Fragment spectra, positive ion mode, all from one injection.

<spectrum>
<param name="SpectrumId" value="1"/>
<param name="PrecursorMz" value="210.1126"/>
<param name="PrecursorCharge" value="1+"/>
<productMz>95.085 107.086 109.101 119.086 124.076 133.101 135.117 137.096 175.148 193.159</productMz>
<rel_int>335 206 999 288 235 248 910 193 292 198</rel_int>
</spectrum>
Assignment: Ion formula C11H16NO3+; adduct and structure open. Confidence 0.97. Retention 3.0 min.
Peaks:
  95.085 = C7H11+
  107.086 = C8H11+
  109.101 = C8H13+
  119.086 = C9H11+
  124.076 = C7H10NO+
  133.101 = C10H13+
  135.117 = C10H15+
  137.096 = C9H13O+

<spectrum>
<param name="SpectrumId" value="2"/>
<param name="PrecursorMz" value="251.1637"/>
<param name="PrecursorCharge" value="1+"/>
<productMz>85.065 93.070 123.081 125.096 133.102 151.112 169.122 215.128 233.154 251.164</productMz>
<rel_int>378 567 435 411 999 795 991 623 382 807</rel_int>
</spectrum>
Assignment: Ion formula C15H23O3+; adduct and structure open. Confidence 1.00. Retention 3.0 min.
Peaks:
  85.065 = C5H9O+
  93.070 = C7H9+
  123.081 = C8H11O+
  125.096 = C8H13O+
  133.102 = C10H13+
  151.112 = C10H15O+
  169.122 = C10H17O2+
  233.154 = C15H21O2+
  251.164 = C15H23O3+ precursor

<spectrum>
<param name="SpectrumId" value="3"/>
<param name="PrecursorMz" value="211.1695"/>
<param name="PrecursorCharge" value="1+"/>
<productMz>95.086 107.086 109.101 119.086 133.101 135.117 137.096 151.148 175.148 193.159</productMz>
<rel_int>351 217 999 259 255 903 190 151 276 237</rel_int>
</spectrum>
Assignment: Ion formula C13H23O2+; adduct and structure open. Confidence 1.00. Retention 3.0 min.
Peaks:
  95.086 = C7H11+
  107.086 = C8H11+
  109.101 = C8H13+
  133.101 = C10H13+
  135.117 = C10H15+
  137.096 = C9H13O+
  151.148 = C11H19+
  175.148 = C13H19+
  193.159 = C13H21O+

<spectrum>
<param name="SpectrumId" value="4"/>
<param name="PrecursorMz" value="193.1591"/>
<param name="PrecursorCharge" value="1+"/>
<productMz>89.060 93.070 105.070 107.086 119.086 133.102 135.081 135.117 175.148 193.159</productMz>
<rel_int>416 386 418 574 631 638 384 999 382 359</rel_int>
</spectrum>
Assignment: Ion formula C13H21O+; adduct and structure open. Confidence 1.00. May be an in-source fragment of scan 3. Retention 3.0 min.
Peaks:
  93.070 = C7H9+
  105.070 = C8H9+
  107.086 = C8H11+
  119.086 = C9H11+
  133.102 = C10H13+
  135.081 = C9H11O+
  135.117 = C10H15+
  175.148 = C13H19+
  193.159 = C13H21O+ precursor

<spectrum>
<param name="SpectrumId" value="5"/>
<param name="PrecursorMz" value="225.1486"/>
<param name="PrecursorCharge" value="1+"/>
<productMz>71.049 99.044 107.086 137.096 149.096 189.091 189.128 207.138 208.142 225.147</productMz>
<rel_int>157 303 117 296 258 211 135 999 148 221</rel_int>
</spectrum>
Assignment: C13H21O3+; most likely C13H20O3 as [M+H]+. No structure assigned. Confidence 0.92. Retention 3.0 min.
Peaks:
  71.049 = C4H7O+
  99.044 = C5H7O2+
  107.086 = C8H11+
  137.096 = C9H13O+
  149.096 = C10H13O+
  189.128 = C13H17O+
  207.138 = C13H19O2+
  225.147 = C13H21O3+ precursor

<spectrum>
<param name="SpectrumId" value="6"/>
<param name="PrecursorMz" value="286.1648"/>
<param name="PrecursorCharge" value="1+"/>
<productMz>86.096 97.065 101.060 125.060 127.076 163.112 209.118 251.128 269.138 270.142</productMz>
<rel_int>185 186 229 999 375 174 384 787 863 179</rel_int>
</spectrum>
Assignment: Ion formula C14H24NO5+; adduct and structure open. Confidence 0.96. Retention 3.0 min.
Peaks:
  97.065 = C6H9O+
  101.060 = C5H9O2+
  125.060 = C7H9O2+
  127.076 = C7H11O2+
  163.112 = C11H15O+
  209.118 = C12H17O3+
  251.128 = C14H19O4+
  269.138 = C14H21O5+

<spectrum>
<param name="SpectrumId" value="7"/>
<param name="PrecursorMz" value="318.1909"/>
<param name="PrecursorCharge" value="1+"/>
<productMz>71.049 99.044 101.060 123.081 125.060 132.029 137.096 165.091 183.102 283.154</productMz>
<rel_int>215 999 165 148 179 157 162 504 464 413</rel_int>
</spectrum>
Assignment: C15H28NO6+; most likely C15H24O6 as [M+NH4]+. No structure assigned. Confidence 0.93. Retention 3.1 min.
Peaks:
  71.049 = C4H7O+
  99.044 = C5H7O2+
  101.060 = C5H9O2+
  123.081 = C8H11O+
  125.060 = C7H9O2+
  137.096 = C9H13O+
  165.091 = C10H13O2+
  183.102 = C10H15O3+
  283.154 = C15H23O5+

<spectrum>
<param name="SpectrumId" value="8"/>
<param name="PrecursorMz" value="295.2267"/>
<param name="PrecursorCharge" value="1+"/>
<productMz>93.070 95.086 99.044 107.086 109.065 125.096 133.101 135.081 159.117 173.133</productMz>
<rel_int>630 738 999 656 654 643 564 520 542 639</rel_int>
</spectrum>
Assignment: Ion formula C18H31O3+; adduct and structure open. Confidence 1.00. Retention 3.1 min.
Peaks:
  93.070 = C7H9+
  95.086 = C7H11+
  99.044 = C5H7O2+
  107.086 = C8H11+
  109.065 = C7H9O+
  125.096 = C8H13O+
  133.101 = C10H13+
  135.081 = C9H11O+
  159.117 = C12H15+

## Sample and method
Organism: Homo sapiens
MS platform: Q Exactive
Study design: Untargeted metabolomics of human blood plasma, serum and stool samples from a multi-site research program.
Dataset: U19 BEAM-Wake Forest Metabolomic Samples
